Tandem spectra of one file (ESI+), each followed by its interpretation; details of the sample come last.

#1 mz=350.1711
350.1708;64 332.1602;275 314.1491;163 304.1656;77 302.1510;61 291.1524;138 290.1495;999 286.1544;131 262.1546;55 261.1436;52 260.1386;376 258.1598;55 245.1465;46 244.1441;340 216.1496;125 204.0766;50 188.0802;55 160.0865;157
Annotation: Ion C17H24N3O5+, likely [M+H]+ of C17H23N3O5; structure open. RT = 204 s.
Assigned peaks: 160.0865 C9H10N3+; 204.0766 C10H10N3O2+; 216.1496 C13H18N3+; 244.1441 C14H18N3O+; 258.1598 C15H20N3O+ loss of C2H4O4; 260.1386 C14H18N3O2+ loss of C3H6O3; 262.1546 C14H20N3O2+ loss of C3H4O3; 286.1544 C16H20N3O2+ loss of CH2O2 + H2O; 290.1495 C15H20N3O3+ loss of C2H4O2; 304.1656 C16H22N3O3+ loss of CH2O2; 314.1491 C17H20N3O3+ loss of 2 H2O; 332.1602 C17H22N3O4+ loss of H2O; 350.1708 C17H24N3O5+ precursor

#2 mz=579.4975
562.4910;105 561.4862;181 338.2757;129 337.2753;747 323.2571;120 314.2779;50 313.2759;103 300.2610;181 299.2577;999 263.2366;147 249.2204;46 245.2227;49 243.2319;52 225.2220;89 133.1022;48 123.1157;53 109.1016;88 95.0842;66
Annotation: Ion C36H67O5+, likely [M+H]+ of C36H66O5; structure open. Likely class: Glycerolipids. RT = 621 s.
Assigned peaks: 109.1016 C8H13+; 123.1157 C9H15+; 243.2319 C15H31O2+; 249.2204 C17H29O+; 263.2366 C18H31O+; 299.2577 C18H35O3+; 323.2571 C20H35O3+; 561.4862 C36H65O4+ loss of H2O

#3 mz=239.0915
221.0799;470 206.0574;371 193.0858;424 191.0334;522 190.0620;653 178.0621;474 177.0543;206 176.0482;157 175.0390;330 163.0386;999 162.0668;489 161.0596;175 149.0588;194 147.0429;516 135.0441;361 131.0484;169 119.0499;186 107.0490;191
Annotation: Level 2: 3,4,5-Trimethoxycinnamic acid | C12H14O5 | [M+H]+ | COc1cc(C=CC(=O)O)cc(OC)c1OC. RT = 233 s.
Assigned peaks: 107.0490 C7H7O+; 119.0499 C8H7O+; 131.0484 C9H7O+; 135.0441 C8H7O2+; 147.0429 C9H7O2+ coumaroyl acylium; 149.0588 C9H9O2+ loss of C3H6O3; 161.0596 C10H9O2+ loss of C2H6O3; 162.0668 C10H10O2+•; 163.0386 C9H7O3+ caffeoyl acylium; 175.0390 C10H7O3+ loss of C2H8O2; 177.0543 C10H9O3+ feruloyl acylium; 178.0621 C10H10O3+•; 190.0620 C11H10O3+•; 191.0334 C10H7O4+ loss of C2H8O; 193.0858 C11H13O3+ loss of CH2O2; 206.0574 C11H10O4+•; 221.0799 C12H13O4+ loss of H2O

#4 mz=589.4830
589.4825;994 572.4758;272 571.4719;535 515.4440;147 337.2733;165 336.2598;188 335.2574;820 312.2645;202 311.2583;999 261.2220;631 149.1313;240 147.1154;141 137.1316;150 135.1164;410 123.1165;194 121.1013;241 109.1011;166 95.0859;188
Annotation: The ion is C37H65O5+. RT = 624 s.
Assigned peaks: 95.0859 C7H11+; 109.1011 C8H13+; 121.1013 C9H13+; 123.1165 C9H15+; 135.1164 C10H15+; 137.1316 C10H17+; 149.1313 C11H17+; 261.2220 C18H29O+; 311.2583 C19H35O3+; 335.2574 C21H35O3+; 337.2733 C21H37O3+; 515.4440 C34H59O3+ loss of C3H6O2; 571.4719 C37H63O4+ loss of H2O; 589.4825 C37H65O5+ precursor

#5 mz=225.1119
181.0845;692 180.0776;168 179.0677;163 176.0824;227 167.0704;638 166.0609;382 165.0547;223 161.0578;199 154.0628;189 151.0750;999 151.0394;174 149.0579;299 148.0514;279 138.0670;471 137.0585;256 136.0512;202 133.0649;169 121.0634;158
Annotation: Ion C12H17O4+, likely [M+H]+ of C12H16O4; structure open. RT = 253 s.
Structure candidates for C12H16O4 [M+H]+, most likely first: 3-(3,4,5-trimethoxyphenyl)propanal, COc1cc(CCC=O)cc(OC)c1OC: 40%; other: 60%
Assigned peaks: 133.0649 C9H9O+ loss of C3H8O3; 136.0512 C8H8O2+•; 137.0585 C8H9O2+ loss of C4H8O2; 138.0670 C8H10O2+•; 148.0514 C9H8O2+•; 151.0394 C8H7O3+ loss of C4H10O; 151.0750 C9H11O2+ loss of C3H6O2; 154.0628 C8H10O3+•; 165.0547 C9H9O3+ loss of C3H8O; 167.0704 C9H11O3+ loss of C3H6O; 176.0824 C11H12O2+•; 180.0776 C10H12O3+•

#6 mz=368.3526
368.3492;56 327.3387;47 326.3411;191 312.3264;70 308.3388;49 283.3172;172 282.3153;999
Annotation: The ion is C23H46NO2+. RT = 630 s.
Assigned peaks: 282.3153 C19H40N+ loss of C4H6O2; 312.3264 C20H42NO+ loss of C3H4O; 326.3411 C21H44NO+ loss of C2H2O; 368.3492 C23H46NO2+ precursor

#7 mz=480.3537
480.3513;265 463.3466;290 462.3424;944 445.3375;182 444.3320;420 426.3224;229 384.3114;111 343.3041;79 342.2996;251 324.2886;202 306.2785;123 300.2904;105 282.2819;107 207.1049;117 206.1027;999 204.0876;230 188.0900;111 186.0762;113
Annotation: Ion C24H50NO8+, likely [M+H]+ of C24H49NO8; structure open. RT = 374 s.
Assigned peaks: 186.0762 C8H12NO4+; 206.1027 C8H16NO5+; 300.2904 C18H38NO2+; 342.2996 C20H40NO3+; 384.3114 C22H42NO4+ loss of C2H8O4; 426.3224 C24H44NO5+ loss of 3 H2O; 444.3320 C24H46NO6+ loss of 2 H2O; 462.3424 C24H48NO7+ loss of H2O; 480.3513 C24H50NO8+ precursor

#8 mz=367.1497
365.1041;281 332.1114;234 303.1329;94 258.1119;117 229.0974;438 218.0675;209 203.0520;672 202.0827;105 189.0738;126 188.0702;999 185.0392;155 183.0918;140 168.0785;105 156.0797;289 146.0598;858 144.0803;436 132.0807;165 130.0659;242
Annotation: Ion C17H23N2O7+, likely [M+H]+ of C17H22N2O7; structure open. RT = 53 s.
Structure candidates for C17H22N2O7 [M+H]+, most likely first: 1-beta-D-Glucopyranosyl-L-tryptophan, NC(Cc1cn(C2OC(CO)C(O)C(O)C2O)c2ccccc12)C(=O)O: 18%; O=CC(NC(Cc1c[nH]c2ccccc12)C(=O)O)C(O)C(O)C(O)CO (in silico): 4%; other: 78%
Assigned peaks: 130.0659 C9H8N+; 132.0807 C9H10N+; 144.0803 C10H10N+; 146.0598 C9H8NO+; 156.0797 C11H10N+; 168.0785 C9H12O3+•; 183.0918 C12H11N2+; 188.0702 C11H10NO2+; 218.0675 C11H10N2O3+•; 229.0974 C13H13N2O2+; 258.1119 C15H16NO3+; 303.1329 C16H19N2O4+ loss of CH2O2 + H2O; 332.1114 C17H18NO6+ loss of H2O + NH3

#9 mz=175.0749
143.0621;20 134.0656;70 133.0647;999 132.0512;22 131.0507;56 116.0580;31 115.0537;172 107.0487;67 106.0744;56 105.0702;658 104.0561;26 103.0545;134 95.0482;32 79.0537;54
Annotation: The ion is C11H11O2+. RT = 340 s.
Structure candidates for C11H12O3 [M+H-H2O]+, most likely first: [4-[(1S)-1-hydroxyprop-2-enyl]phenyl] acetate, C=CC(O)c1ccc(OC(C)=O)cc1: 18%; other: 82%
Assigned peaks: 79.0537 C6H7+ loss of C5H4O2; 103.0545 C8H7+ loss of C3H4O2; 105.0702 C8H9+ loss of C3H2O2; 107.0487 C7H7O+ loss of C4H4O; 115.0537 C9H7+ loss of C2H4O2; 133.0647 C9H9O+ loss of C2H2O

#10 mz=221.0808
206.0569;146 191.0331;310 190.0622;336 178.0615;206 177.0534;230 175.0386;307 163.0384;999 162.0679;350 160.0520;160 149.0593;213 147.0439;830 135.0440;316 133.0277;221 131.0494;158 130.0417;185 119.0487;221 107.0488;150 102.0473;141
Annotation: The ion is C12H13O4+. RT = 233 s.
Assigned peaks: 107.0488 C7H7O+; 119.0487 C8H7O+; 130.0417 C9H6O+•; 131.0494 C9H7O+ loss of C3H6O3; 133.0277 C8H5O2+ loss of C4H8O2; 135.0440 C8H7O2+ loss of C4H6O2; 147.0439 C9H7O2+ loss of C3H6O2; 149.0593 C9H9O2+ loss of C3H4O2; 160.0520 C10H8O2+•; 162.0679 C10H10O2+•; 163.0384 C9H7O3+ loss of C3H6O; 175.0386 C10H7O3+ loss of C2H6O; 177.0534 C10H9O3+ loss of C2H4O; 178.0615 C10H10O3+•; 190.0622 C11H10O3+•; 191.0331 C10H7O4+ loss of C2H6; 206.0569 C11H10O4+•

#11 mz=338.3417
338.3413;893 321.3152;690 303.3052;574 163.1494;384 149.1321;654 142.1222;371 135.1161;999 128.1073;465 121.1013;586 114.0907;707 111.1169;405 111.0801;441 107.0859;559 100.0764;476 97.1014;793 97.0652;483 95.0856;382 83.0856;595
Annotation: [M+H]+ of FA 22:1 amide, C22H43NO. RT = 584 s.
Assigned peaks: 83.0856 C6H11+; 95.0856 C7H11+; 97.0652 C6H9O+; 97.1014 C7H13+; 100.0764 C5H10NO+; 107.0859 C8H11+; 111.0801 C7H11O+; 111.1169 C8H15+; 114.0907 C6H12NO+; 121.1013 C9H13+; 128.1073 C7H14NO+; 135.1161 C10H15+; 142.1222 C8H16NO+; 149.1321 C11H17+; 303.3052 C22H39+ loss of H2O + NH3; 321.3152 C22H41O+ loss of NH3; 338.3413 C22H44NO+ precursor

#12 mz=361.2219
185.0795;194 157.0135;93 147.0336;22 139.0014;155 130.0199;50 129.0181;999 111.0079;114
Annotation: [M+H]+ of Tributyl citrate (C18H32O7); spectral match. CCCCOC(=O)CC(O)(CC(=O)OCCCC)C(=O)OCCCC. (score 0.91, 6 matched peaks). RT = 450 s.
Assigned peaks: 111.0079 C5H3O3+; 129.0181 C5H5O4+; 157.0135 C6H5O5+

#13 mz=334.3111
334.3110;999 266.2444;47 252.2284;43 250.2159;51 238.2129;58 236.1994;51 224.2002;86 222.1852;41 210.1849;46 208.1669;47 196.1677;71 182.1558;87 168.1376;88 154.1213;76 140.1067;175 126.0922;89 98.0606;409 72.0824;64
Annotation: The ion is C22H40NO+. RT = 543 s.
Assigned peaks: 98.0606 C5H8NO+; 140.1067 C8H14NO+; 168.1376 C10H18NO+; 210.1849 C13H24NO+; 222.1852 C14H24NO+; 224.2002 C14H26NO+; 236.1994 C15H26NO+ loss of C7H14; 250.2159 C16H28NO+ loss of C6H12; 334.3110 C22H40NO+ precursor

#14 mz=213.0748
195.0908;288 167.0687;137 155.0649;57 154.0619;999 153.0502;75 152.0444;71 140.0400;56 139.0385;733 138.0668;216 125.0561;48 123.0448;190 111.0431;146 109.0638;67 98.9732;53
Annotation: Ion C10H13O5+, likely [M+H]+ of C10H12O5; structure open. RT = 206 s.
Assigned peaks: 109.0638 C7H9O+; 111.0431 C6H7O2+; 123.0448 C7H7O2+ loss of C3H6O3; 138.0668 C8H10O2+•; 139.0385 C7H7O3+ loss of C3H6O2; 154.0619 C8H10O3+•

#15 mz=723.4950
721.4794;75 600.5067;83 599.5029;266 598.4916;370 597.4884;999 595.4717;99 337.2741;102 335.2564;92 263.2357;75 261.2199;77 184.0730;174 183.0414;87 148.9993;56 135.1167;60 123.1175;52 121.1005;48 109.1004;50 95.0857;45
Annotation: Ion C41H72O8P+, likely [M+H]+ of C41H71O8P; structure open. RT = 635 s.
Structure candidates for C41H71O8P [M+H]+, most likely first: CCC=CCC=CCC=CCCCCCCCC(=O)OC(COC(=O)CCCCCCCC=CCC=CCCCCC)COP(=O)(O)OCC: 47%; other: 53%
Assigned peaks: 95.0857 C7H11+; 109.1004 C8H13+; 121.1005 C9H13+; 123.1175 C9H15+; 135.1167 C10H15+; 148.9993 C4H6O4P+; 183.0414 C5H12O5P+; 184.0730 C9H12O4+•; 261.2199 C18H29O+; 263.2357 C18H31O+; 335.2564 C21H35O3+; 337.2741 C21H37O3+; 595.4717 C39H63O4+; 597.4884 C39H65O4+; 599.5029 C39H67O4+

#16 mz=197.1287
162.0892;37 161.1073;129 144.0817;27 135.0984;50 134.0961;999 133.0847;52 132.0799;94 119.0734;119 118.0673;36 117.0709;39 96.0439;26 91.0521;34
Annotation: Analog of 3-Methyl-L-phenylalanine (Cc1cccc(CC(N)C(=O)O)c1); mass difference +17.0265, +H3N. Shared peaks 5, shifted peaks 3. Ion formula C10H17N2O2+. Suggests ammonia added, most simply the ammonium adduct of the same compound. The formula is firmer than the structure. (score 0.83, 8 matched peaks). RT = 37 s.
Assigned peaks: 119.0734 C8H9N+•; 132.0799 C9H10N+ loss of CH7NO2; 134.0961 C9H12N+ loss of CH5NO2

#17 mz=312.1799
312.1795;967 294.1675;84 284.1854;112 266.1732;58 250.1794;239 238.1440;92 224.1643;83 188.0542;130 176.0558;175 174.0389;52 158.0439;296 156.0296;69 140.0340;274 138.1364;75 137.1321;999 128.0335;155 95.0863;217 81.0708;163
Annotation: Ion C16H26NO5+, likely [M+H]+ of C16H25NO5; structure open. RT = 258 s.
Assigned peaks: 95.0863 C7H11+; 128.0335 C5H6NO3+; 137.1321 C10H17+; 140.0340 C6H6NO3+; 156.0296 C6H6NO4+; 158.0439 C6H8NO4+; 174.0389 C6H8NO5+; 176.0558 C6H10NO5+; 188.0542 C7H10NO5+; 224.1643 C13H22NO2+ loss of C3H4O3; 238.1440 C13H20NO3+ loss of C3H6O2; 250.1794 C15H24NO2+ loss of CH2O3; 284.1854 C15H26NO4+ loss of CO; 312.1795 C16H26NO5+ precursor

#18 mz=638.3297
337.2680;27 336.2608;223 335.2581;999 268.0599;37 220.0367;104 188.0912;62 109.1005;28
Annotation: The ion is C29H53NO12P+. Likely class: Glycerophospholipids. RT = 374 s.
Assigned peaks: 188.0912 C8H14NO4+; 220.0367 C7H11NO5P+; 335.2581 C21H35O3+

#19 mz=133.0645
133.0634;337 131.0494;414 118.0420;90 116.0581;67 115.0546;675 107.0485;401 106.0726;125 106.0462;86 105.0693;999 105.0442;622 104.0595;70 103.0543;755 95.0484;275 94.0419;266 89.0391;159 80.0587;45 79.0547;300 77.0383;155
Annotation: The ion is C9H9O+. RT = 340 s.
Assigned peaks: 77.0383 C6H5+ loss of C3H4O; 79.0547 C6H7+ loss of C3H2O; 89.0391 C7H5+ loss of C2H4O; 94.0419 C6H6O+•; 95.0484 C6H7O+ loss of C3H2; 103.0543 C8H7+ loss of CH2O; 105.0693 C8H9+ loss of CO; 107.0485 C7H7O+ loss of C2H2; 115.0546 C9H7+ loss of H2O; 133.0634 C9H9O+ precursor

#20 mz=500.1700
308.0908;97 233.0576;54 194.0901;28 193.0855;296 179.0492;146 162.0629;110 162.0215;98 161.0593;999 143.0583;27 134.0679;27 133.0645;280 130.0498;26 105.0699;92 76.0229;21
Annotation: Ion C21H30N3O9S+, likely [M+H]+ of C21H29N3O9S; structure open. RT = 215 s.
Structure candidates for C21H29N3O9S [M+H]+, most likely first: S-sinapylglutathione, COc1cc(C=CCSCC(NC(=O)CCC(N)C(=O)O)C(=O)NCC(=O)O)cc(OC)c1O: 43%; sinapyl-glutathione, COc1cc(C=CCNC(CCC(=O)NC(CS)C(=O)NCC(=O)O)C(=O)O)cc(OC)c1O: 6%; other: 51%
Assigned peaks: 105.0699 C8H9+; 133.0645 C9H9O+; 161.0593 C10H9O2+; 162.0215 C5H8NO3S+; 179.0492 C13H7O+; 193.0855 C11H13O3+

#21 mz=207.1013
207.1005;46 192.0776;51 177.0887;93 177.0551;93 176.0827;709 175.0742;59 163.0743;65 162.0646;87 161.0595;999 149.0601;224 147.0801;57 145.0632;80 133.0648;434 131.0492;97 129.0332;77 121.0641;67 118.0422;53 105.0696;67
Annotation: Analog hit: 3,4,5-Trimethoxycinnamic acid | COc1cc(C=CC(=O)O)cc(OC)c1OC | [M+H-H2O]+ | delta -13.9793 | +H2 -O. (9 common, 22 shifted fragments) That gives C12H15O3+. The scaffold is a hypothesis. RT = 229 s.
Assigned peaks: 105.0696 C8H9+; 121.0641 C8H9O+ loss of C4H6O2; 129.0332 C9H5O+ loss of C3H10O2; 131.0492 C9H7O+ loss of C3H8O2; 133.0648 C9H9O+ loss of C3H6O2; 147.0801 C10H11O+ loss of C2H4O2; 149.0601 C9H9O2+ loss of C3H6O; 161.0595 C10H9O2+ loss of C2H6O; 163.0743 C10H11O2+ loss of C2H4O; 175.0742 C11H11O2+ loss of CH4O; 176.0827 C11H12O2+•; 177.0551 C10H9O3+ loss of C2H6; 207.1005 C12H15O3+ precursor

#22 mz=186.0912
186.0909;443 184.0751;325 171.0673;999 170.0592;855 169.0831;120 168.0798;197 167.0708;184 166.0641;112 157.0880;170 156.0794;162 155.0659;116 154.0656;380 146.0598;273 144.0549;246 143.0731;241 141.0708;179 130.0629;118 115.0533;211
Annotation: Precursor ion composition C12H12NO+; no structure assigned. RT = 27 s.
Assigned peaks: 115.0533 C9H7+ loss of C3H5NO; 143.0731 C10H9N+•; 146.0598 C9H8NO+ loss of C3H4; 154.0656 C11H8N+ loss of CH4O; 157.0880 C11H11N+•; 168.0798 C12H10N+ loss of H2O; 170.0592 C11H8NO+ loss of CH4; 171.0673 C11H9NO+•; 186.0909 C12H12NO+ precursor

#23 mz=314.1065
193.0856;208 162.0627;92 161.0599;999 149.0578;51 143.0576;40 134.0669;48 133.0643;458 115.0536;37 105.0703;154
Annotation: The ion is C14H20NO5S+. RT = 185 s.
Assigned peaks: 105.0703 C8H9+; 133.0643 C9H9O+; 161.0599 C10H9O2+; 193.0856 C11H13O3+

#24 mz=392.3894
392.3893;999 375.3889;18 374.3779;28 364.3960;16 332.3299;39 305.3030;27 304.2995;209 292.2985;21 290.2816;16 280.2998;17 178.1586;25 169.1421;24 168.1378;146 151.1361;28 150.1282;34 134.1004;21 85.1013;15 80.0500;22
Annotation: Ion C26H50NO+, likely [M+H]+ of C26H49NO; structure open. RT = 629 s.
Assigned peaks: 80.0500 C5H6N+; 85.1013 C6H13+; 150.1282 C10H16N+; 168.1378 C10H18NO+; 178.1586 C12H20N+; 280.2998 C19H38N+; 292.2985 C20H38N+; 304.2995 C21H38N+ loss of C5H12O; 332.3299 C23H42N+ loss of C3H8O; 374.3779 C26H48N+ loss of H2O; 392.3893 C26H50NO+ precursor

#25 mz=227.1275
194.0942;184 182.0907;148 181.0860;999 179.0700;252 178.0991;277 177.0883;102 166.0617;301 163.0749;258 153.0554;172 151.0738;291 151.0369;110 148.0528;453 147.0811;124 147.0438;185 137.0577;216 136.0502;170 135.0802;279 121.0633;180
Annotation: The ion is C12H19O4+. Another ion of the same compound would help confirm this. RT = 251 s.
Assigned peaks: 135.0802 C9H11O+ loss of C3H8O3; 147.0438 C9H7O2+ loss of C3H12O2; 147.0811 C10H11O+ loss of C2H8O3; 163.0749 C10H11O2+ loss of C2H8O2; 166.0617 C9H10O3+•; 178.0991 C11H14O2+•; 179.0700 C10H11O3+ loss of C2H8O; 181.0860 C10H13O3+ loss of C2H6O; 194.0942 C11H14O3+•

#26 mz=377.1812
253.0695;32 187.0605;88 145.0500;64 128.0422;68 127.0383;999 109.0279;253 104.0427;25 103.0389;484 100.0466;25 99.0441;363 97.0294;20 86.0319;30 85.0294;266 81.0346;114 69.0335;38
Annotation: The ion is C17H29O9+. RT = 238 s.
Structure candidates for C17H30O10 [M+H-H2O]+, most likely first: CCCC(C)OC1OC(COC(=O)CC(C)(O)CC(=O)O)C(O)C(O)C1O: 11%; other: 89%
Assigned peaks: 99.0441 C5H7O2+; 103.0389 C4H7O3+; 109.0279 C6H5O2+; 127.0383 C6H7O3+; 145.0500 C6H9O4+; 187.0605 C8H11O5+

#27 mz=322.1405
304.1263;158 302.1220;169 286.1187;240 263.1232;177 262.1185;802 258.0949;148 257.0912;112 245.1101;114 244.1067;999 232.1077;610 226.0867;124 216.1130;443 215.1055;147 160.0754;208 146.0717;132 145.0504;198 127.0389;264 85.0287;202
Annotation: Ion C15H20N3O5+, likely [M+H]+ of C15H19N3O5; structure open. RT = 37 s.
Assigned peaks: 85.0287 C4H5O2+; 127.0389 C6H7O3+; 146.0717 C8H8N3+; 160.0754 C10H10NO+; 215.1055 C14H15O2+; 216.1130 C12H14N3O+; 226.0867 C14H12NO2+ loss of CH8N2O3; 232.1077 C12H14N3O2+ loss of C3H6O3; 244.1067 C13H14N3O2+ loss of C2H6O3; 257.0912 C14H13N2O3+ loss of CH7NO2; 262.1185 C13H16N3O3+ loss of C2H4O2; 286.1187 C15H16N3O3+ loss of 2 H2O

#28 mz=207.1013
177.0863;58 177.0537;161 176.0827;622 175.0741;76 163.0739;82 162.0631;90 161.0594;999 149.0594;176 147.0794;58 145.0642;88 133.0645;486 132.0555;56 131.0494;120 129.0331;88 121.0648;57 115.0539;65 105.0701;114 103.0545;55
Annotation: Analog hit: 3,4,5-Trimethoxycinnamic acid | COc1cc(C=CC(=O)O)cc(OC)c1OC | [M+H-H2O]+ | delta -13.9793 | +H2 -O. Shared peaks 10, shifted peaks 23. That gives C12H15O3+. The link is tentative. RT = 253 s.
Assigned peaks: 103.0545 C8H7+; 105.0701 C8H9+; 115.0539 C9H7+ loss of C3H8O3; 121.0648 C8H9O+ loss of C4H6O2; 129.0331 C9H5O+ loss of C3H10O2; 131.0494 C9H7O+ loss of C3H8O2; 133.0645 C9H9O+ loss of C3H6O2; 145.0642 C10H9O+ loss of C2H6O2; 147.0794 C10H11O+ loss of C2H4O2; 149.0594 C9H9O2+ loss of C3H6O; 161.0594 C10H9O2+ loss of C2H6O; 175.0741 C11H11O2+ loss of CH4O; 176.0827 C11H12O2+•; 177.0537 C10H9O3+ loss of C2H6

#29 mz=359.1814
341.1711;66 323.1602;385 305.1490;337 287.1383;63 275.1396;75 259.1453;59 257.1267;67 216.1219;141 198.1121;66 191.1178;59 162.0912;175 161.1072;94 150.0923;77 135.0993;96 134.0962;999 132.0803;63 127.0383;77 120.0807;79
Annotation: Ion C16H27N2O7+, likely [M+H]+ of C16H26N2O7; structure open. RT = 32 s.
Structure candidates for C16H26N2O7 [M+H]+, most likely first: O=Cc1ccc(CO)n1CCCCNCC(=O)C(O)C(O)C(O)CO (in silico): 15%; other: 85%
Assigned peaks: 120.0807 C8H10N+; 127.0383 C6H7O3+; 132.0803 C9H10N+; 134.0962 C9H12N+; 161.1072 C10H13N2+; 162.0912 C10H12NO+; 191.1178 C11H15N2O+; 198.1121 C10H16NO3+; 216.1219 C10H18NO4+; 257.1267 C15H17N2O2+; 275.1396 C15H19N2O3+ loss of CH8O4; 287.1383 C16H19N2O3+ loss of H8O4; 305.1490 C16H21N2O4+ loss of 3 H2O; 323.1602 C16H23N2O5+ loss of 2 H2O; 341.1711 C16H25N2O6+ loss of H2O

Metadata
Source given for the study: food metagenome
Acquired on: maXis
Preparation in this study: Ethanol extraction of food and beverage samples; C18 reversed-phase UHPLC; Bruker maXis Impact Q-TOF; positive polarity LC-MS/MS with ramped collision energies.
Sample metadata: extract: ethanol; method: C18 RP-UHPLC, Bruker maXis Impact Q-TOF, positive mode LC-MS/MS; material: food and beverage
Dataset: Global Foodomics dataset 3500
Keywords: food
MassIVE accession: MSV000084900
